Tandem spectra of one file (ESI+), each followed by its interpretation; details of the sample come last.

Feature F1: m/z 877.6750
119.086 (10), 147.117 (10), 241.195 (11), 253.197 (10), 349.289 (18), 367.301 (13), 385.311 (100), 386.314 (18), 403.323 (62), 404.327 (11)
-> Composition C52H93O10+; not identified further. Class: Steroids and steroid derivatives. Confidence 0.92. RT 230 s.
Ranked candidates for C26H46O5 [2M+H]+: CC(O)C(O)CCC(C)C1CCC2C3C(O)CC4CC(O)CCC4(C)C3CC(O)C12C (0.21); CC(CCC(O)CCO)C1CCC2C3C(O)CC4CC(O)CCC4(C)C3CC(O)C12C (0.11); not listed (0.68)

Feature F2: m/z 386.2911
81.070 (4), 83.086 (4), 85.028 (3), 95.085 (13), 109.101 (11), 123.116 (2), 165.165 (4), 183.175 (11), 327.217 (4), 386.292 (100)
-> Composition C21H40NO5+; not identified further. Confidence 1.00. RT 240 s.

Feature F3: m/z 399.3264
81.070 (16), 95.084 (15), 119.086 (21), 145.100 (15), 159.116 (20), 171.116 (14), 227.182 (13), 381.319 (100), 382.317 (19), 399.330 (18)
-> Composition C27H43O2+; not identified further. Confidence 0.99. RT 244 s.
Ranked candidates: Secalciferol, C=C1CCC(O)CC1=CC=C1CCCC2(C)C1CCC2C(C)CCC(O)C(C)(C)O as [M+H-H2O]+ (0.25); CC(C)=CCCC(C)C1CC(=O)C2=C3CCC4CC(O)CCC4(C)C3CCC21C as [M+H]+ (0.07); C=C1CCC(O)CC1=CC=C1CCCC2(C)C1CCC2C(C)CCCC(C)(O)CO as [M+H-H2O]+ (0.07); not listed (0.61)

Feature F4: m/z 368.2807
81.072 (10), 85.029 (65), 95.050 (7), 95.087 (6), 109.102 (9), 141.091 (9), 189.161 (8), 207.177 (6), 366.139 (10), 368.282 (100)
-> Composition C21H38NO4+; not identified further. Class: Fatty Acyls. Confidence 0.93. RT 249 s.

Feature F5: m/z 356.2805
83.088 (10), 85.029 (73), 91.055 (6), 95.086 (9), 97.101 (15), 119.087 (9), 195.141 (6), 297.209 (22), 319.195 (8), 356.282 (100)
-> Composition C20H38NO4+; not identified further. Class: Fatty Acyls. Confidence 0.91. RT 249 s.

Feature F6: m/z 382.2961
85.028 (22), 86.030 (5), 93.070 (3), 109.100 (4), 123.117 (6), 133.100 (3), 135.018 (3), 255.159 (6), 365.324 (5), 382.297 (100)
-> Composition C22H40NO4+; not identified further. Confidence 0.93. RT 252 s.

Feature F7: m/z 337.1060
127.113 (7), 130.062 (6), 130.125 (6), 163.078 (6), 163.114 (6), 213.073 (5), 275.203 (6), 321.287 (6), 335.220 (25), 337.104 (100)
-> Unknown. RT 257 s.

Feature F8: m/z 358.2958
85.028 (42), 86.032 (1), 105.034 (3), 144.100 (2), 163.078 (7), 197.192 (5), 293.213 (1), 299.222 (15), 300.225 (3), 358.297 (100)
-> Composition C20H40NO4+; not identified further. Class: Fatty Acyls. Confidence 0.99. RT 264 s.

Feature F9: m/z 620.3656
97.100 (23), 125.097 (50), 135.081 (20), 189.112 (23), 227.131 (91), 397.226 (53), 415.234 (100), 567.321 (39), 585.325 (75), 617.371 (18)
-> Composition C30H54NO12+; not identified further. Confidence 0.93. RT 270 s.

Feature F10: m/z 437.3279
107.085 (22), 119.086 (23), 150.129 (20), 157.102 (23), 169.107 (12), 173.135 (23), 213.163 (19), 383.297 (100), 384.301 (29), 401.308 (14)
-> Composition C26H45O5+; not identified further. Class: Steroids and steroid derivatives. Confidence 0.97. RT 297 s.
Ranked candidates for C26H44O5 [M+H]+: CCC1C(O)C2C(CC(O)C3(C)C(C(C)CCC(=O)O)CCC23)C2(C)CCC(O)CC12 (0.14); CCC1C(O)C2C3CCC(C(C)CCC(=O)O)C3(C)CC(O)C2C2(C)CCC(O)CC12 (0.14); CCOC(=O)CCC(C)C1CCC2C3C(O)CC4CC(O)CCC4(C)C3CC(O)C12C (0.05); CC(CC(C)C1CCC2C3C(O)C(C)C4CC(O)CCC4(C)C3CC(O)C12C)C(=O)O (0.04); not listed (0.63)

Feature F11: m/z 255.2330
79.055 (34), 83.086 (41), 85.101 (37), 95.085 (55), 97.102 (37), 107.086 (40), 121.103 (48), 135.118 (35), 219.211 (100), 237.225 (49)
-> Composition C16H31O2+; not identified further. Confidence 1.00. RT 309 s.

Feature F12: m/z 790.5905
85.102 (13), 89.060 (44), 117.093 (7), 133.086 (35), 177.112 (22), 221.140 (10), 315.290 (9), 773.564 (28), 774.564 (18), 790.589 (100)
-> Composition C39H84NO14+; not identified further. Class: Organooxygen compounds. Confidence 0.92. RT 356 s.

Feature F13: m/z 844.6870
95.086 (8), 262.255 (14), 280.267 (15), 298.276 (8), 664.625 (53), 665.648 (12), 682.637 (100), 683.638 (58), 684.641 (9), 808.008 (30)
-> Ion C48H94NO10+, likely [M+H]+ of C48H93NO10; structure open. Confidence 0.93. RT 522 s.

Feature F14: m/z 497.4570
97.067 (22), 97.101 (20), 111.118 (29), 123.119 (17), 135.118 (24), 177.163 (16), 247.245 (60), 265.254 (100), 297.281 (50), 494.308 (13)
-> Composition C31H61O4+; not identified further. Class: Fatty Acyls. Confidence 0.94. RT 556 s.

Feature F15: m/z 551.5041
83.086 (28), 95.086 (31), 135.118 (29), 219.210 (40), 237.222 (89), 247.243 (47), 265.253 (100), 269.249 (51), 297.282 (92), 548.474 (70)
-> Composition C35H67O4+; not identified further. Class: Fatty Acyls. Confidence 0.93. RT 561 s.

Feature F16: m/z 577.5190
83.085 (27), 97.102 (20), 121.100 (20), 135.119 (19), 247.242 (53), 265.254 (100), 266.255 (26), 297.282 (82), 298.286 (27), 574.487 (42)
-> Composition C37H69O4+; not identified further. Class: Fatty Acyls. Confidence 0.99. RT 570 s.

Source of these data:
Source: Homo sapiens
Mass spectrometer: maXis
Run details: treatment: antibiotic use: Never; clinical group: rotavirus vaccine non-responder; extract: 90% ethanol; cesarean delivery: No; material: stool
Title: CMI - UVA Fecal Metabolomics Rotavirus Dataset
